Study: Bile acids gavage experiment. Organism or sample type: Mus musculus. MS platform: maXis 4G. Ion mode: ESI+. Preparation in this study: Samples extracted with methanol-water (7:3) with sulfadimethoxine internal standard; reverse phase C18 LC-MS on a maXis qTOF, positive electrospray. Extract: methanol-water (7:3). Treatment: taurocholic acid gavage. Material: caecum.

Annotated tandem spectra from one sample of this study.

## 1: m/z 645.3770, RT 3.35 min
strong (>30%): 272.160 254.151 [C12H20N3O3+] 261.142 367.234 215.138 187.145 [C9H19N2O2+] 171.113 [C8H15N2O2+] 385.241 [C13H33N6O7+]
medium (5-30%): 286.175 [C11H22N6O3+•] 357.250 [C17H33N4O4+]
Assignment: Likely formula C29H52N6O10 ([M+H]+, ion C29H53N6O10+). (p = 0.95)

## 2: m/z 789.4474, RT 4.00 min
strong (>30%): 472.276 [C21H38N5O7+] 298.173 [C9H24N5O6+] 619.343 [C25H47N8O10+]
medium (5-30%): 473.276 397.246 597.339 615.350 789.449 [C38H61N8O10+ (precursor)] 280.165 [C14H22N3O3+] 270.180 [C11H22N6O2+•]
Assignment: Likely formula C38H60N8O10 ([M+H]+, ion C38H61N8O10+). Likely class: Polypeptides. (p = 0.95)

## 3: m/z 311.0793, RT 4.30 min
strong (>30%): 156.078 108.049 [C3H10NOS+]
medium (5-30%): 173.060 92.055 154.062 [C6H8N3O2+] 141.056 230.080 [C11H10N4O2+•] 156.014 127.054 [C10H7+] 110.065
Assignment: Composition C12H15N4O4S+; not identified further. Likely class: Benzene and substituted derivatives. (p = 1.00)

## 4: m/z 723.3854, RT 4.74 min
strong (>30%): 300.154 [C9H18N9O3+] 187.073 [C8H7N6+] 272.162 573.314 86.102 723.394 [C39H48FN10O3+ (precursor)]
medium (5-30%): 573.815 282.141 [C17H17FN3+] 254.148 375.230
Assignment: Best formula C39H47FN10O3 as [M+H]+; not identified further.

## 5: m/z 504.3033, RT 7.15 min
strong (>30%): 461.260 341.304 [C21H41O3+]
medium (5-30%): 195.003 [C3H9NaO6P+] 462.265 443.252 342.308 381.293 120.970 [C2H2O4P+] 504.297
weak (<5%): 176.991
Assignment: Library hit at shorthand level: LPE 18:0 | C23H48NO7P | [M+Na]+. Class: lysophosphatidylethanolamine.

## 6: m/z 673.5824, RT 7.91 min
strong (>30%): 348.287 [C20H39NNaO2+]
medium (5-30%): 349.290 347.195 348.195
weak (<5%): 184.075 350.282 377.260 89.063 180.150 133.090
Assignment: Composition C40H78N2NaO4+; not identified further. (p = 0.94)

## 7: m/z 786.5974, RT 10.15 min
strong (>30%): 184.074 [C5H15NO4P+]
medium (5-30%): 185.078 232.910 226.950 164.920
weak (<5%): 599.505 717.505 221.134 [C17H17+] 177.117 191.124
Assignment: Composition C44H85NO8P+; not identified further. Likely class: Glycerophospholipids. (p = 0.99)
